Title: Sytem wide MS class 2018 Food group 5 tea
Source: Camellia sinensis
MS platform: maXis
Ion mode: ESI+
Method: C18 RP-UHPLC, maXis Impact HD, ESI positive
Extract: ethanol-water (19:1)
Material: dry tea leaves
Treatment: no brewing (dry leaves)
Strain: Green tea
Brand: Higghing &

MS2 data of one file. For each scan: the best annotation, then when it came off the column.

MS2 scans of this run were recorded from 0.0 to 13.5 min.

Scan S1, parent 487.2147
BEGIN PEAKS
487.2150	100 [C21H36NaO11+ precursor]
139.0383	24 [C7H7O3+]
335.0957	10
181.0496	5 [C9H9O4+]
355.1731	3
336.0963	2
140.0417	2
289.0691	1
151.0402	1
163.0377	1 [C9H7O3+]
123.0435	1 [C7H7O2+]
205.0485	1
153.0215	1
275.0729	1
317.0849	1
END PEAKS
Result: C21H36NaO11+; most likely C21H36O11 as [M+Na]+. No structure assigned. Eluted at 3.88 min.

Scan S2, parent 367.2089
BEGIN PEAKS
367.2087	100 [C18H32NaO6+ precursor]
225.1082	60 [C10H18NaO4+]
365.1944	33
307.1524	21 [C15H24NaO5+]
365.2309	8
308.1508	5
347.1824	4
END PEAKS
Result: C18H32NaO6+; most likely C18H32O6 as [M+Na]+. No structure assigned. Class: Fatty Acyls. Eluted at 4.55 min.

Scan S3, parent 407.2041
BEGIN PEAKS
407.2038	100 [C20H32NaO7+ precursor]
209.1147	18 [C10H18NaO3+]
221.0783	5 [C10H14NaO4+]
225.1090	3 [C10H18NaO4+]
210.1173	2
203.0675	1 [C10H12NaO3+]
227.1232	1
222.0864	1
389.1923	1
END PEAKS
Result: C20H32NaO7+; most likely C20H32O7 as [M+Na]+. No structure assigned. Eluted at 4.94 min.

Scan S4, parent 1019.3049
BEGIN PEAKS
147.0436	100 [C9H7O2+]
309.0966	52 [C15H17O7+]
433.1126	25 [C21H21O10+]
287.0545	25 [C15H11O6+]
291.0859	13 [C15H15O6+]
148.0468	10
165.0540	9 [C9H9O3+]
310.1007	8
434.1159	6
288.0585	4
129.0539	3
441.1390	3
279.0872	3
261.0749	3
127.0383	3
119.0488	2
292.0892	2
85.0282	2
END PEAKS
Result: Composition C47H55O25+; not identified further. Class: Flavonoids. Eluted at 4.45 min.

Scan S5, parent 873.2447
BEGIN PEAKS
147.0435	100 [C9H7O2+]
287.0542	47 [C15H11O6+]
309.0963	39 [C15H17O7+]
291.0858	11 [C15H15O6+]
148.0467	11
288.0582	8
165.0537	8 [C9H9O3+]
310.0988	7
129.0535	4 [C6H9O3+]
119.0482	3 [C8H7O+]
279.0846	3 [C14H15O6+]
261.0746	2 [C14H13O5+]
441.1394	2 [C20H25O11+]
292.0905	2
END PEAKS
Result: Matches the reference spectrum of camellikaempferoside A. Formula C41H44O21, ion [M+H]+, structure CC1OC(OCC2OC(Oc3c(-c4ccc(O)cc4)oc4cc(O)cc(O)c4c3=O)C(OC(=O)C=Cc3ccc(O)cc3)C(OC3OCC(O)C(O)C3O)C2O)C(O)C(O)C1O. Regioisomers cannot be ruled out by MS2. Belongs to Flavonoids. Eluted at 4.56 min.

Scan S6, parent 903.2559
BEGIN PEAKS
147.0436	100 [C9H7O2+]
303.0497	32 [C15H11O7+]
309.0962	31 [C15H17O7+]
449.1076	13 [C21H21O11+]
291.0860	12 [C15H15O6+]
148.0474	11
129.0546	7 [C6H9O3+]
304.0545	6
310.0996	5
165.0541	5 [C9H9O3+]
127.0383	3
85.0284	3
450.1120	3
119.0497	3
292.0897	2
455.1528	2
END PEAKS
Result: Composition C42H47O22+; not identified further. Class: Flavonoids. Eluted at 4.42 min.

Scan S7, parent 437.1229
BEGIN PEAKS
139.0384	100 [C7H7O3+]
123.0429	70 [C7H7O2+]
147.0432	49 [C9H7O2+]
191.0357	15
273.0741	9 [C15H13O5+]
189.0565	9
119.0495	8 [C8H7O+]
151.0386	7 [C8H7O3+]
167.0712	6
435.2315	6
165.0480	5
135.0467	5
395.1141	5
END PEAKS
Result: C24H21O8+; most likely C24H20O8 as [M+H]+. No structure assigned. Class: Flavonoids. Eluted at 4.49 min.
Candidates for C24H20O8 [M+H]+, with the chance of each: O=C(C=Cc1ccc(O)cc1)OC1Cc2c(O)cc(O)cc2OC1c1ccc(O)c(O)c1 (in silico) 20%; not listed 80%

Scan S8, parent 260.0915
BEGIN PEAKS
227.0570	100 [C13H9NO3+•]
230.0445	95 [C12H8NO4+]
260.0912	72 [C14H14NO4+ precursor]
244.0592	56 [C13H10NO4+]
245.0675	49 [C13H11NO4+•]
199.0627	48 [C12H9NO2+•]
216.0645	28 [C12H10NO3+]
202.0490	28 [C11H8NO3+]
184.0381	25 [C11H6NO2+]
231.0506	21
214.0498	20 [C12H8NO3+]
228.0607	14
201.0417	7
174.0551	7 [C10H8NO2+]
186.0543	7 [C11H8NO2+]
246.0683	7
156.0441	6 [C10H6NO+]
200.0672	5
217.0698	4
212.0329	4
200.0319	4
203.0546	3
229.0708	3
232.0558	3
198.0561	3
172.0388	3 [C10H6NO2+]
216.0287	2
229.0327	2
END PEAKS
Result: [M+H]+, C14H13NO4, COc1ccc2c(OC)c3ccoc3nc2c1OC, Skimmianine [level 2] No standard was run, so an isomer is possible. Compound class: Organoheterocyclic compounds / Quinolines and derivatives. Eluted at 4.92 min.

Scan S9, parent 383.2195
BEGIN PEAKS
203.1042	100 [C11H16NaO2+]
221.1143	27 [C11H18NaO3+]
204.1060	15
381.2240	15
209.1111	5
END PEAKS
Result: Composition C22H32NaO4+; not identified further. Eluted at 5.14 min.

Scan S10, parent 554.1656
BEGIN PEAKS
250.1073	100 [C13H16NO4+]
205.0491	74 [C11H9O4+]
177.0542	70 [C10H9O3+]
262.1068	63 [C14H16NO4+]
217.0500	26
189.0547	25 [C11H9O3+]
384.1440	21 [C21H22NO6+]
123.0441	19 [C7H7O2+]
311.0898	19
339.0865	17
251.1099	17
206.0517	11
263.1095	9
178.0583	8
153.0194	8
175.0392	6
163.0389	6
385.1464	6
554.1646	5 [C28H28NO11+ precursor]
340.0897	4
312.0947	4
147.0452	4
179.0673	4
190.0570	4
195.0866	4
218.0522	3
165.0543	3
151.0378	3
END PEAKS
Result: Tentative: Purines I-IV gallate (C28H27NO11, [M+H]+), CCN1C(=O)CCC1c1c(O)cc(O)c2c1OC(c1ccc(O)c(O)c1)C(OC(=O)c1cc(O)c(O)c(O)c1)C2, or a close isomer. Eluted at 4.05 min.

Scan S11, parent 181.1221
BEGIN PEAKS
135.1162	100 [C10H15+]
107.0851	97 [C8H11+]
93.0703	67 [C7H9+]
105.0694	57 [C8H9+]
91.0544	53 [C7H7+]
121.1009	53 [C9H13+]
163.1111	52 [C11H15O+]
145.1003	43 [C11H13+]
181.1215	41 [C11H17O2+ precursor]
119.0853	33 [C9H11+]
121.0642	31 [C8H9O+]
95.0862	22 [C7H11+]
79.0549	22 [C6H7+]
139.0752	17 [C8H11O2+]
120.0925	17 [C9H12+•]
130.0775	12 [C10H10+•]
148.0872	11
111.0450	11
111.0799	11
117.0704	9 [C9H9+]
119.0597	8
135.0823	8
94.0742	8
106.0761	7
97.0640	7 [C6H9O+]
153.1248	6
125.0600	6 [C7H9O2+]
136.1190	6
END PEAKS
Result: C11H16O2, [M+H]+: Dihydroactinidiolide or an isomer (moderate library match). C1=C2C(C)(C)CCCC2(C)OC1=O. (Benzofurans). Eluted at 5.14 min.

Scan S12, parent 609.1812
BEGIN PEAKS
301.0701	100 [C16H13O6+]
302.0730	21
191.0347	13
139.0393	8 [C7H7O3+]
153.0170	8 [C7H5O4+]
286.0736	5
192.0362	5
303.0702	4
151.0375	3
163.0388	3
289.0670	3
287.0566	2
143.1057	2
243.0691	2
END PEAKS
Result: Composition C28H33O15+; not identified further. Class: Flavonoids. Eluted at 4.11 min.
